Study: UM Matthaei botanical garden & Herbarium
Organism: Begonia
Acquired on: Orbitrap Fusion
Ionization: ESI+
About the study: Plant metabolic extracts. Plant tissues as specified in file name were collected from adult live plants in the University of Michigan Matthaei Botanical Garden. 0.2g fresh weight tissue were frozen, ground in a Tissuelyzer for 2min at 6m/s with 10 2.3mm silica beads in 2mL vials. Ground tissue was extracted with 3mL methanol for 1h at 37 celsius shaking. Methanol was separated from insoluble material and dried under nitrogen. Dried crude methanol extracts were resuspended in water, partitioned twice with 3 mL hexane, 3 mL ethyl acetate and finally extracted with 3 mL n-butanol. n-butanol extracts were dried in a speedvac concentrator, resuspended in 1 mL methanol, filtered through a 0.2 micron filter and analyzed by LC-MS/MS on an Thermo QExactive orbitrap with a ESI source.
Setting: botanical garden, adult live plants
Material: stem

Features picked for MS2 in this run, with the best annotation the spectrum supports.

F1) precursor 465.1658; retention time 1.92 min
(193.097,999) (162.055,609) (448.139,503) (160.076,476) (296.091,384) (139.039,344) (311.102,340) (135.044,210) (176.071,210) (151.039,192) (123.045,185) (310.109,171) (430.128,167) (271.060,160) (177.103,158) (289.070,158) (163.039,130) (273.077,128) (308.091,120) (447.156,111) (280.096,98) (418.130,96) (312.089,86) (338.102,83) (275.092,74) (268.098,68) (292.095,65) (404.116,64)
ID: C25H25N2O7+; most likely C25H24N2O7 as [M+H]+. No structure assigned. Estimated probability 0.92.
Assigned peaks: 448.139 C25H22NO7+; 447.156 C25H23N2O6+; 430.128 C25H20NO6+; 418.130 C24H20NO6+; 338.102 C19H16NO5+; 311.102 C17H15N2O4+; 310.109 C18H16NO4+; 308.091 C18H14NO4+; 296.091 C17H14NO4+; 289.070 C15H13O6+; 280.096 C17H14NO3+; 275.092 C15H15O5+; 273.077 C15H13O5+; 271.060 C15H11O5+; 268.098 C16H14NO3+; 193.097 C10H13N2O2+; 177.103 C10H13N2O+; 176.071 C10H10NO2+; 163.039 C9H7O3+; 162.055 C9H8NO2+; 160.076 C10H10NO+; 151.039 C8H7O3+; 139.039 C7H7O3+; 135.044 C8H7O2+; 123.045 C7H7O2+

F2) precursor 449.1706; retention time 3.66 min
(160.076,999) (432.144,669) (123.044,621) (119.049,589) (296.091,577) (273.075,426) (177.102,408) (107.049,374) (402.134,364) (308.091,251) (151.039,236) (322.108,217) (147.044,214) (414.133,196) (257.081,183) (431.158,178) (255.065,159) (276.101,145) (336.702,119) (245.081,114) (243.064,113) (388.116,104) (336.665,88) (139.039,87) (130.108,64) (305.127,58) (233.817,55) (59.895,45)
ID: C25H25N2O6+; most likely C25H24N2O6 as [M+H]+. No structure assigned. Estimated probability 0.94.
Assigned peaks: 432.144 C25H22NO6+; 431.158 C25H23N2O5+; 414.133 C25H20NO5+; 402.134 C24H20NO5+; 322.108 C19H16NO4+; 308.091 C18H14NO4+; 296.091 C17H14NO4+; 276.101 C18H14NO2+; 273.075 C15H13O5+; 257.081 C15H13O4+; 255.065 C15H11O4+; 245.081 C14H13O4+; 177.102 C10H13N2O+; 160.076 C10H10NO+; 151.039 C8H7O3+; 147.044 C9H7O2+; 139.039 C7H7O3+; 123.044 C7H7O2+; 119.049 C8H7O+; 107.049 C7H7O+

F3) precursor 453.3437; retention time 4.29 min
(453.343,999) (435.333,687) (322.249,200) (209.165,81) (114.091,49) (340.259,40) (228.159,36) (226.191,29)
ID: The ion is C24H45N4O4+. Estimated probability 0.98.
Assigned peaks: 453.343 C24H45N4O4+ precursor; 435.333 C24H43N4O3+; 340.259 C18H34N3O3+; 322.249 C18H32N3O2+; 228.159 C12H22NO3+; 226.191 C12H24N3O+; 209.165 C12H21N2O+; 114.091 C6H12NO+

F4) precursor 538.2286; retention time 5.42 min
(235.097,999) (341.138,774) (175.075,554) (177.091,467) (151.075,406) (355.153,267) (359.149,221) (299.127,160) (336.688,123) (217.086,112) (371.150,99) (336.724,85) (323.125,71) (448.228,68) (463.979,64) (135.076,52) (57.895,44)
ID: C26H36NO11+; most likely C26H32O11 as [M+NH4]+. No structure assigned. Estimated probability 0.98.
Candidates for C26H32O11 [M+NH4]+, with the chance of each: 0.11 Symplocosin, COc1cc(C2OCC3C(c4ccc(OC5OC(CO)C(O)C(O)C5O)c(OC)c4)OCC23)ccc1O; 0.89 other
Assigned peaks: 371.150 C21H23O6+; 359.149 C20H23O6+; 355.153 C21H23O5+; 341.138 C20H21O5+; 299.127 C18H19O4+; 235.097 C13H15O4+; 217.086 C13H13O3+; 177.091 C11H13O2+; 175.075 C11H11O2+; 151.075 C9H11O2+

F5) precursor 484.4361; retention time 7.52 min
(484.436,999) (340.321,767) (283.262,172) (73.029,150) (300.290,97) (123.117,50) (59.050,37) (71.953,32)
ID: The ion is C29H58NO4+. Estimated probability 0.92.
Assigned peaks: 484.436 C29H58NO4+ precursor; 340.321 C21H42NO2+; 300.290 C18H38NO2+; 283.262 C18H35O2+; 123.117 C9H15+; 73.029 C3H5O2+; 59.050 C3H7O+

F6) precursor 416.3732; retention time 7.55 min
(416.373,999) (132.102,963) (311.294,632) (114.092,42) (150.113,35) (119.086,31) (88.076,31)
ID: The ion is C24H50NO4+. Likely class: Fatty Acyls. Estimated probability 1.00.
Assigned peaks: 416.373 C24H50NO4+ precursor; 311.294 C20H39O2+; 132.102 C6H14NO2+; 114.092 C6H12NO+

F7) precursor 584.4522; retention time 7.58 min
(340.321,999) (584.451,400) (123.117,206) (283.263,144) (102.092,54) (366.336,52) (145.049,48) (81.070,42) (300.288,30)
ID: C33H62NO7+; most likely C33H61NO7 as [M+H]+. No structure assigned. Estimated probability 0.92.
Candidates for C33H61NO7 [M+H]+, with the chance of each: 0.19 CCCCCCCCCCCCCCCC(=O)OCCN1C(C)(C)CC(OC(=O)CCC(=O)OCCO)CC1(C)C (in silico); 0.81 other
Assigned peaks: 584.451 C33H62NO7+ precursor; 366.336 C23H44NO2+; 340.321 C21H42NO2+; 283.263 C18H35O2+; 145.049 C6H9O4+; 123.117 C9H15+; 102.092 C5H12NO+; 81.070 C6H9+

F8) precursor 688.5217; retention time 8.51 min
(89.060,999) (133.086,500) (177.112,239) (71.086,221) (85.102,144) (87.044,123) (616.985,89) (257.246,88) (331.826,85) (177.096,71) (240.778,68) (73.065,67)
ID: C34H74NO12+; most likely C34H70O12 as [M+NH4]+. No structure assigned. Estimated probability 0.92.
Candidates for C34H70O12 [M+NH4]+, with the chance of each: 0.30 CCCCCCCCCCCCOCCOCCOCCOCCOCCOCCOCCOCCOCCOCCOCCO; 0.70 other
Assigned peaks: 257.246 C16H33O2+; 177.112 C8H17O4+; 133.086 C6H13O3+; 89.060 C4H9O2+; 87.044 C4H7O2+; 85.102 C6H13+; 73.065 C4H9O+; 71.086 C5H11+
